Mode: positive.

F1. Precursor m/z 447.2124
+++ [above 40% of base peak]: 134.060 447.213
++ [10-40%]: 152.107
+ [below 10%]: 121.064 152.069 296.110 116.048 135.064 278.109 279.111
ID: C23H31N2O7+; most likely C23H30N2O7 as [M+H]+. No structure assigned. It comes off at 2.6 min.
Annotated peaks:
- 116.048 C8H6N+
- 121.064 C8H9O+
- 134.060 C8H8NO+
- 152.069 C8H10NO2+
- 152.107 C9H14NO+
- 296.110 C14H18NO6+
- 447.213 precursor
Possible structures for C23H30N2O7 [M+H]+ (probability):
- CNCCc1ccc(OC2OC(COC(=O)c3ccccc3NC)C(O)C(O)C2O)cc1 (in silico): 0.18
- something else: 0.82

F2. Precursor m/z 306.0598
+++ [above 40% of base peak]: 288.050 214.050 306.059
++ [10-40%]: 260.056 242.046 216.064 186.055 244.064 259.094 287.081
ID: Composition C14H12NO7+; not identified further. It comes off at 2.0 min.
Annotated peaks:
- 186.055 C11H8NO2+
- 214.050 C12H8NO3+ loss of C2H4O4
- 216.064 C12H10NO3+ loss of C2H2O4
- 242.046 C13H8NO4+ loss of CH2O2 + H2O
- 260.056 C13H10NO5+ loss of CH2O2
- 288.050 C14H10NO6+ loss of H2O
- 306.059 precursor

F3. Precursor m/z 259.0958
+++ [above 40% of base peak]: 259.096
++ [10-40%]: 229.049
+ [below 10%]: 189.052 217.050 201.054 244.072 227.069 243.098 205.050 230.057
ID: Composition C15H15O4+; not identified further. It comes off at 0.4 min.
Annotated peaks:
- 201.054 C12H9O3+ loss of C3H6O
- 205.050 C11H9O4+ loss of C4H6
- 217.050 C12H9O4+ loss of C3H6
- 227.069 C14H11O3+ loss of CH4O
- 229.049 C13H9O4+ loss of C2H6
- 259.096 precursor

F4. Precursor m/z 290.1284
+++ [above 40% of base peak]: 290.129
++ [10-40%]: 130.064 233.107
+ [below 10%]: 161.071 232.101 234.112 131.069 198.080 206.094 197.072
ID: C18H16N3O+; most likely C18H15N3O as [M+H]+. No structure assigned. It comes off at 3.8 min.
Annotated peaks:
- 130.064 C9H8N+
- 161.071 C9H9N2O+
- 233.107 C16H13N2+ loss of C2H3NO
- 290.129 precursor

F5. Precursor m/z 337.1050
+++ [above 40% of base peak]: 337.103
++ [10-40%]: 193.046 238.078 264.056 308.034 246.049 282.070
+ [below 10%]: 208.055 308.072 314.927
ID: Unknown. It comes off at 2.0 min.

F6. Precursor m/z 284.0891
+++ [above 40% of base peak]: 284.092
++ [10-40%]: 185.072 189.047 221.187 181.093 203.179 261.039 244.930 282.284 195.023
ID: Unknown. It comes off at 3.3 min.

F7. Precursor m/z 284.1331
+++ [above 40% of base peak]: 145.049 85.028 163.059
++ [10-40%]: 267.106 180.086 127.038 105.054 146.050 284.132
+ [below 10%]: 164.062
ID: Composition C10H22NO8+; not identified further. It comes off at 0.4 min.
Annotated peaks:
- 85.028 C4H5O2+
- 105.054 C4H9O3+
- 127.038 C6H7O3+
- 145.049 C6H9O4+
- 163.059 C6H11O5+
- 180.086 C6H14NO5+
- 267.106 C10H19O8+ loss of NH3
- 284.132 precursor

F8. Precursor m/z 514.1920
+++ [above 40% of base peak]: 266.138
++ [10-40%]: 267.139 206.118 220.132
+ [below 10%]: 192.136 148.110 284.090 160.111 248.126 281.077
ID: Formula only (level 4): ion C21H31F3NO10+; adduct uncertain. It comes off at 3.3 min.

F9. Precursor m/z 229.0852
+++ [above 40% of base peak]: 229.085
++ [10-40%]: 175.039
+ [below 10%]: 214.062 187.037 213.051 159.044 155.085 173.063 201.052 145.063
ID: C14H13O3+; most likely C14H12O3 as [M+H]+. No structure assigned. It comes off at 0.9 min.
Annotated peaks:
- 145.063 C10H9O+ loss of C4H4O2
- 155.085 C12H11+ loss of C2H2O3
- 159.044 C10H7O2+ loss of C4H6O
- 175.039 C10H7O3+ loss of C4H6
- 187.037 C11H7O3+ loss of C3H6
- 229.085 precursor
Possible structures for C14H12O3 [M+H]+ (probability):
- Seselin, CC1(C)C=Cc2c(ccc3ccc(=O)oc23)O1: 0.19
- Xanthyletin, CC1(C)C=Cc2cc3ccc(=O)oc3cc2O1: 0.11
- something else: 0.70

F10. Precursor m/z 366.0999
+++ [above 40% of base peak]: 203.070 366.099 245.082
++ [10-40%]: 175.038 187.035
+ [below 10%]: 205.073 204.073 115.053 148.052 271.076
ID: Composition C17H20NO6S+; not identified further. It comes off at 2.5 min.
Annotated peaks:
- 115.053 C9H7+
- 175.038 C10H7O3+
- 203.070 C12H11O3+
- 271.076 C16H15O2S+ loss of CH5NO4
- 366.099 precursor

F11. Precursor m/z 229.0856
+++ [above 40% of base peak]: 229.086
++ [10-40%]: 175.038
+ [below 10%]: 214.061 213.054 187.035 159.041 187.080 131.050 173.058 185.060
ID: C14H13O3+; most likely C14H12O3 as [M+H]+. No structure assigned. It comes off at 1.5 min.
Annotated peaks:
- 131.050 C9H7O+ loss of C5H6O2
- 173.058 C11H9O2+ loss of C3H4O
- 175.038 C10H7O3+ loss of C4H6
- 185.060 C12H9O2+ loss of C2H4O
- 213.054 C13H9O3+ loss of CH4
- 229.086 precursor
Possible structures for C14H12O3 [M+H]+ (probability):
- Seselin, CC1(C)C=Cc2c(ccc3ccc(=O)oc23)O1: 0.19
- Xanthyletin, CC1(C)C=Cc2cc3ccc(=O)oc3cc2O1: 0.11
- something else: 0.70

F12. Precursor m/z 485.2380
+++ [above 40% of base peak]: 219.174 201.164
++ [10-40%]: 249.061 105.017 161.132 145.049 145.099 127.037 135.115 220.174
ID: Composition C24H37O10+; not identified further. Likely class: Prenol lipids. It comes off at 2.7 min.
Annotated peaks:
- 105.017 C3H5O4+
- 145.049 C6H9O4+
- 161.132 C12H17+
- 201.164 C15H21+
- 219.174 C15H23O+
- 249.061 C9H13O8+

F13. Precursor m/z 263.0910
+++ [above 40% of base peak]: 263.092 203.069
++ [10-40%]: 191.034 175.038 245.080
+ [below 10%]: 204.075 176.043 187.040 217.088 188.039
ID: Composition C14H15O5+; not identified further. Likely class: Coumarins and derivatives. It comes off at 2.7 min.
Annotated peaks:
- 175.038 C10H7O3+ loss of C4H8O2
- 187.040 C11H7O3+ loss of C3H8O2
- 191.034 C10H7O4+ loss of C4H8O
- 203.069 C12H11O3+ loss of C2H4O2
- 245.080 C14H13O4+ loss of H2O
- 263.092 precursor

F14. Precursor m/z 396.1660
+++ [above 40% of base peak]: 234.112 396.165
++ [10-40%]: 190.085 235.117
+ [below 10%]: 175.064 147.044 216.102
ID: C19H26NO8+; most likely C19H25NO8 as [M+H]+. No structure assigned. It comes off at 1.4 min.
Annotated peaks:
- 147.044 C9H7O2+
- 190.085 C11H12NO2+
- 234.112 C13H16NO3+
- 396.165 precursor
Possible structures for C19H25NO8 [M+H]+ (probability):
- CC(O)Cc1cc(=O)c2cc(OC3OC(CO)C(O)C(O)C3O)ccc2n1C (in silico): 0.12
- something else: 0.88

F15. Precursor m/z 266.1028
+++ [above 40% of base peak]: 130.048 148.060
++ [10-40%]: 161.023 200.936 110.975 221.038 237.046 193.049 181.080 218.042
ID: C13H16NO5+; most likely C13H15NO5 as [M+H]+. No structure assigned. It comes off at 2.0 min.
Annotated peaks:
- 130.048 C5H8NO3+
- 148.060 C5H10NO4+
- 161.023 C9H5O3+
- 193.049 C10H9O4+ loss of C3H7NO
- 218.042 C11H8NO4+ loss of C2H8O
Possible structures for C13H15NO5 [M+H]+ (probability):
- N-Phenylacetylglutamic acid, O=C(O)CCC(NC(=O)Cc1ccccc1)C(=O)O: 0.31
- something else: 0.69

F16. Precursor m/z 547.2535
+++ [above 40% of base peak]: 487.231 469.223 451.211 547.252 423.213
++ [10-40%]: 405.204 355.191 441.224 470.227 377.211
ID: Composition C29H39O10+; not identified further. It comes off at 3.7 min.
Annotated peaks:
- 355.191 C22H27O4+
- 377.211 C25H29O3+
- 405.204 C26H29O4+
- 423.213 C26H31O5+
- 441.224 C26H33O6+
- 451.211 C27H31O6+ loss of C2H8O4
- 469.223 C27H33O7+ loss of C2H6O3
- 487.231 C27H35O8+ loss of C2H4O2
- 547.252 precursor

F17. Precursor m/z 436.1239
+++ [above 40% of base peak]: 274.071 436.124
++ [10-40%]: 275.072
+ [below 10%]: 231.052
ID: C20H22NO10+; most likely C20H21NO10 as [M+H]+. No structure assigned. It comes off at 3.5 min.
Annotated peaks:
- 274.071 C14H12NO5+
- 436.124 precursor

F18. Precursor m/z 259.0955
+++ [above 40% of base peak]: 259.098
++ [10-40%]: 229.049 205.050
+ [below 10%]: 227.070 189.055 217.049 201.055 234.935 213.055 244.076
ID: Composition C15H15O4+; not identified further. It comes off at 2.6 min.
Annotated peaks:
- 189.055 C11H9O3+ loss of C4H6O
- 201.055 C12H9O3+ loss of C3H6O
- 205.050 C11H9O4+ loss of C4H6
- 213.055 C13H9O3+ loss of C2H6O
- 217.049 C12H9O4+ loss of C3H6
- 227.070 C14H11O3+ loss of CH4O
- 229.049 C13H9O4+ loss of C2H6
- 259.098 precursor

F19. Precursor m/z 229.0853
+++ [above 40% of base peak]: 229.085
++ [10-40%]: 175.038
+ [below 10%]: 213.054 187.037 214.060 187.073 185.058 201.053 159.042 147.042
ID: Composition C14H13O3+; not identified further. Possibly formed in the source. It comes off at 3.2 min.
Annotated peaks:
- 159.042 C10H7O2+ loss of C4H6O
- 175.038 C10H7O3+ loss of C4H6
- 185.058 C12H9O2+ loss of C2H4O
- 187.037 C11H7O3+ loss of C3H6
- 187.073 C12H11O2+ loss of C2H2O
- 201.053 C12H9O3+ loss of C2H4
- 213.054 C13H9O3+ loss of CH4
- 229.085 precursor

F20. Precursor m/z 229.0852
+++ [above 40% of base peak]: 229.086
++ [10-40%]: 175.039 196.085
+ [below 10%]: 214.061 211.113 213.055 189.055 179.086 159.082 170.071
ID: Composition C14H13O3+; not identified further. It comes off at 3.7 min.
Annotated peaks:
- 175.039 C10H7O3+ loss of C4H6
- 189.055 C11H9O3+ loss of C3H4
- 213.055 C13H9O3+ loss of CH4
- 229.086 precursor
Possible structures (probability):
- Marmesin, CC(C)(O)C1Cc2cc3ccc(=O)oc3cc2O1 as [M+H-H2O]+: 0.15
- 2-prop-1-en-2-yl-2,3-dihydrofuro[2,3-g]chromen-6-one, C=C(C)C1Cc2cc3oc(=O)ccc3cc2O1 as [M+H]+: 0.06
- something else: 0.79

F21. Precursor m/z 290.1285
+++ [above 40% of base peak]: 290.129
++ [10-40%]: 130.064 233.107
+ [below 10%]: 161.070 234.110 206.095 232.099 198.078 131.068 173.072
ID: C18H16N3O+; most likely C18H15N3O as [M+H]+. No structure assigned. It comes off at 3.8 min.
Annotated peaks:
- 130.064 C9H8N+
- 161.070 C9H9N2O+
- 206.095 C15H12N+ loss of C3H4N2O
- 233.107 C16H13N2+ loss of C2H3NO
- 290.129 precursor

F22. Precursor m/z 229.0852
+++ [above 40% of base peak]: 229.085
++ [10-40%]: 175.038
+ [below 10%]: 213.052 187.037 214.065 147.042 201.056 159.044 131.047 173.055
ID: Composition C14H13O3+; not identified further. Possibly formed in the source. It comes off at 3.2 min.
Annotated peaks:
- 131.047 C9H7O+ loss of C5H6O2
- 159.044 C10H7O2+ loss of C4H6O
- 175.038 C10H7O3+ loss of C4H6
- 187.037 C11H7O3+ loss of C3H6
- 213.052 C13H9O3+ loss of CH4
- 229.085 precursor

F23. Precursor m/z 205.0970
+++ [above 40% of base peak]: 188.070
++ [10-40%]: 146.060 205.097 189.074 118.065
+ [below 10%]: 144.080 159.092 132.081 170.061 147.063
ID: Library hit: Tryptophan; C11H12N2O2; [M+H]+; NC(Cc1c[nH]c2ccccc12)C(=O)O. Ambiguous: O=C(O)CNCc1c[nH]c2ccccc12 fits too. It comes off at 1.4 min.
Annotated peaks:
- 118.065 C8H8N+ loss of C3H5NO2
- 132.081 C9H10N+ loss of C2H3NO2
- 144.080 C10H10N+ loss of CH3NO2
- 146.060 C9H8NO+ loss of C2H5NO
- 159.092 C10H11N2+ loss of CH2O2
- 170.061 C11H8NO+ loss of H2O + NH3
- 188.070 C11H10NO2+ loss of NH3
- 205.097 precursor

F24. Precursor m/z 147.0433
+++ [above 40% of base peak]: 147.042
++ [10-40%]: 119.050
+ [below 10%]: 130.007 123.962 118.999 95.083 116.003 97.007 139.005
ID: No confident match or formula. It comes off at 2.9 min.

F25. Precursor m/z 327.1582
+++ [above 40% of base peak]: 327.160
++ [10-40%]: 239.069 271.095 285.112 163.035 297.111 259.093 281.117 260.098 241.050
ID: Composition C20H23O4+; not identified further. It comes off at 1.6 min.
Annotated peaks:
- 239.069 C15H11O3+ loss of C5H12O
- 241.050 C14H9O4+ loss of C6H14
- 259.093 C15H15O4+ loss of C5H8
- 271.095 C16H15O4+ loss of C4H8
- 281.117 C18H17O3+ loss of C2H6O
- 285.112 C17H17O4+ loss of C3H6
- 297.111 C18H17O4+ loss of C2H6
- 327.160 precursor
Possible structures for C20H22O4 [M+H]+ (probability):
- Dentatin, C=CC(C)(C)c1c2c(c(OC)c3ccc(=O)oc13)C=CC(C)(C)O2: 0.32
- Pulverochromenol, CC(C)=CCc1c2c(cc3c(=O)cc(CO)oc13)C=CC(C)(C)O2: 0.07
- something else: 0.61

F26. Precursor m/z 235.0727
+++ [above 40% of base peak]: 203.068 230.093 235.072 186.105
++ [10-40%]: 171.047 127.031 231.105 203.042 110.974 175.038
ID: Not annotated. It comes off at 2.2 min.

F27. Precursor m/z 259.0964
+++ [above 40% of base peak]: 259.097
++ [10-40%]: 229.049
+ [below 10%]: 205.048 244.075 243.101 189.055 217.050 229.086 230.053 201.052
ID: Composition C15H15O4+; not identified further. Likely class: Coumarins and derivatives. It comes off at 1.5 min.
Annotated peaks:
- 189.055 C11H9O3+ loss of C4H6O
- 201.052 C12H9O3+ loss of C3H6O
- 205.048 C11H9O4+ loss of C4H6
- 217.050 C12H9O4+ loss of C3H6
- 229.049 C13H9O4+ loss of C2H6
- 229.086 C14H13O3+ loss of CH2O
- 259.097 precursor
Possible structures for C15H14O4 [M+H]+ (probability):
- 5-Methoxyseselin, COc1cc2c(c3oc(=O)ccc13)C=CC(C)(C)O2: 0.10
- Alloxanthoxyletin, COc1cc2oc(=O)ccc2c2c1C=CC(C)(C)O2: 0.04
- something else: 0.86

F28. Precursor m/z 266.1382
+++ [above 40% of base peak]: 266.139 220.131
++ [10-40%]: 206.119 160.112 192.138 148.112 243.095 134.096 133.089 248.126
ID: Composition C14H20NO4+; not identified further. It comes off at 3.0 min.
Annotated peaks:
- 134.096 C9H12N+
- 148.112 C10H14N+
- 160.112 C11H14N+
- 192.138 C12H18NO+ loss of C2H2O3
- 220.131 C13H18NO2+ loss of CH2O2
- 248.126 C14H18NO3+ loss of H2O
- 266.139 precursor

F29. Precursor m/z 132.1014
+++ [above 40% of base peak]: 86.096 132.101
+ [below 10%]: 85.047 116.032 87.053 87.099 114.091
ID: C6H14NO2+; most likely C6H13NO2 as [M+H]+. No structure assigned. It comes off at 0.4 min.
Annotated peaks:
- 86.096 C5H12N+ loss of CH2O2
- 132.101 precursor
Possible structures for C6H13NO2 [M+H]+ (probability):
- 2-(propylamino)propanoic acid, CCCNC(C)C(=O)O: 0.10
- Leucine, CC(C)CC(N)C(=O)O: 0.09
- something else: 0.81

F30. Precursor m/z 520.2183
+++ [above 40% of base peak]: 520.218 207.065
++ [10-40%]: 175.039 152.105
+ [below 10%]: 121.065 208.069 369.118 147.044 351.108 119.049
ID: C26H34NO10+; most likely C26H33NO10 as [M+H]+. No structure assigned. It comes off at 2.2 min.
Annotated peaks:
- 119.049 C8H7O+
- 121.065 C8H9O+
- 147.044 C9H7O2+
- 152.105 C9H14NO+
- 175.039 C10H7O3+
- 207.065 C11H11O4+
- 351.108 C17H19O8+
- 369.118 C17H21O9+
- 520.218 precursor
Possible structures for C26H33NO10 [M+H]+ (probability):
- CNCCc1ccc(OC2OC(COC(=O)C=Cc3cc(OC)c(O)c(OC)c3)C(O)C(O)C2O)cc1 (in silico): 0.21
- something else: 0.79

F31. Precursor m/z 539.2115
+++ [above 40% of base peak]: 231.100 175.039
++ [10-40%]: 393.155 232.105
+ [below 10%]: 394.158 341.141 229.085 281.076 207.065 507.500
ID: C26H35O12+; most likely C26H34O12 as [M+H]+. No structure assigned. It comes off at 2.9 min.
Annotated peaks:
- 175.039 C10H7O3+
- 207.065 C11H11O4+
- 229.085 C14H13O3+
- 231.100 C14H15O3+
- 341.141 C13H25O10+
- 393.155 C20H25O8+
Possible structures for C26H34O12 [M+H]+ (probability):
- CC(C)=CCc1c(OC2OC(COC3OC(C)C(O)C(O)C3O)C(O)C(O)C2O)ccc2ccc(=O)oc12 (in silico): 0.18
- something else: 0.82

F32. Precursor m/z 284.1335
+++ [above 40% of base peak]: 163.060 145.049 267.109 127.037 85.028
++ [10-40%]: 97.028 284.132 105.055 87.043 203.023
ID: C10H22NO8+; most likely C10H18O8 as [M+NH4]+. No structure assigned. It comes off at 0.4 min.
Annotated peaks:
- 85.028 C4H5O2+
- 87.043 C4H7O2+
- 97.028 C5H5O2+
- 105.055 C4H9O3+
- 145.049 C6H9O4+
- 163.060 C6H11O5+
- 284.132 precursor

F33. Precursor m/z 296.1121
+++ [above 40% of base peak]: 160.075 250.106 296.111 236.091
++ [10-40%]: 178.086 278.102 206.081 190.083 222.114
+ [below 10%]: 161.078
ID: C14H18NO6+; most likely C14H17NO6 as [M+H]+. No structure assigned. It comes off at 2.8 min.
Annotated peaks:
- 160.075 C10H10NO+
- 178.086 C10H12NO2+
- 206.081 C11H12NO3+ loss of C3H6O3
- 236.091 C12H14NO4+ loss of C2H4O2
- 250.106 C13H16NO4+ loss of CH2O2
- 278.102 C14H16NO5+ loss of H2O
- 296.111 precursor
Possible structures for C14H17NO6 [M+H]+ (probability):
- Metalaxyl-M-TP CGA108906, COCC(=O)N(c1c(C)cccc1C(=O)O)C(C)C(=O)O: 0.24
- something else: 0.76

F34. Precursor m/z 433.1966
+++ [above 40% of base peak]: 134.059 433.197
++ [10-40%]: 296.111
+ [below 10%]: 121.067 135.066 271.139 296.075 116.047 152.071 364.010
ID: C22H29N2O7+; most likely C22H28N2O7 as [M+H]+. No structure assigned. Likely class: Benzene and substituted derivatives. It comes off at 2.5 min.
Annotated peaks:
- 134.059 C8H8NO+
- 135.066 C5H11O4+
- 152.071 C8H10NO2+
- 296.075 C13H14NO7+
- 296.111 C14H18NO6+
- 433.197 precursor
Possible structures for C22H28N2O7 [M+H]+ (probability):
- CNc1ccccc1C(=O)OCC1OC(Oc2ccc(CCN)cc2)C(O)C(O)C1O (in silico): 0.19
- something else: 0.81

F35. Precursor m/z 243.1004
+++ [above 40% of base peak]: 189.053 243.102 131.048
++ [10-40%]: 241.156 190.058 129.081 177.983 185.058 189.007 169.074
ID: Composition C15H15O3+; not identified further. Likely class: Coumarins and derivatives. It comes off at 0.5 min.
Annotated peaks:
- 131.048 C9H7O+
- 185.058 C12H9O2+ loss of C3H6O
- 189.053 C11H9O3+ loss of C4H6
- 243.102 precursor
Possible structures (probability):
- Meranzin, COc1ccc2ccc(=O)oc2c1CC(O)C(C)(C)O as [M+H-2H2O]+: 0.10
- Auraptenol, C=C(C)C(O)Cc1c(OC)ccc2ccc(=O)oc12 as [M+H-H2O]+: 0.06
- Micromarin F, COc1ccc2ccc(=O)oc2c1CC=C(C)CO as [M+H-H2O]+: 0.05
- something else: 0.79

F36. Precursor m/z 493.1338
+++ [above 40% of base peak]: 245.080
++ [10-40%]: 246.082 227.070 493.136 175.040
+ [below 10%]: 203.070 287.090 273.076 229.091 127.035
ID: Composition C23H25O12+; not identified further. It comes off at 2.9 min.
Annotated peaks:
- 203.070 C12H11O3+
- 227.070 C14H11O3+
- 229.091 C7H17O8+
- 245.080 C14H13O4+
- 273.076 C15H13O5+
- 287.090 C16H15O5+
- 493.136 precursor

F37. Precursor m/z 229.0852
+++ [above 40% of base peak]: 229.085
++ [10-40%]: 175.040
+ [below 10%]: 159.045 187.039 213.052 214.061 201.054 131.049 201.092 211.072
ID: Composition C14H13O3+; not identified further. It comes off at 1.0 min.
Annotated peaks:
- 131.049 C9H7O+ loss of C5H6O2
- 159.045 C10H7O2+ loss of C4H6O
- 175.040 C10H7O3+ loss of C4H6
- 187.039 C11H7O3+ loss of C3H6
- 201.054 C12H9O3+ loss of C2H4
- 201.092 C13H13O2+ loss of CO
- 213.052 C13H9O3+ loss of CH4
- 229.085 precursor

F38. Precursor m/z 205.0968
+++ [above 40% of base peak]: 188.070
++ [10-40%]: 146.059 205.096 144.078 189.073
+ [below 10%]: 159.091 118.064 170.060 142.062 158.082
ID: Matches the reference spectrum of Tryptophan. Formula C11H12N2O2, ion [M+H]+, structure c1ccc2[nH]cc(CC(N)C(=O)O)c2c1. Alternative with the same formula: O=C(O)CNCc1c[nH]c2ccccc12. It comes off at 1.3 min.
Annotated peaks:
- 118.064 C8H8N+ loss of C3H5NO2
- 146.059 C9H8NO+ loss of C2H5NO
- 159.091 C10H11N2+ loss of CH2O2
- 170.060 C11H8NO+ loss of H2O + NH3
- 188.070 C11H10NO2+ loss of NH3
- 205.096 precursor

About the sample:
Source: Citrus sinensis
Acquired on: maXis 4G
Preparation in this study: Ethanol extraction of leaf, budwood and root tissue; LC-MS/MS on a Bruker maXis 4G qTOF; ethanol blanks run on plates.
Sample metadata: genotype: rootstock 897 (Cleo x Flying Dragon Trifoliate); extract: ethanol; setting: orchard grove; health: Non-Survivor; disease rating: 3; material: Roots; strain: Ruby Red scion
Title: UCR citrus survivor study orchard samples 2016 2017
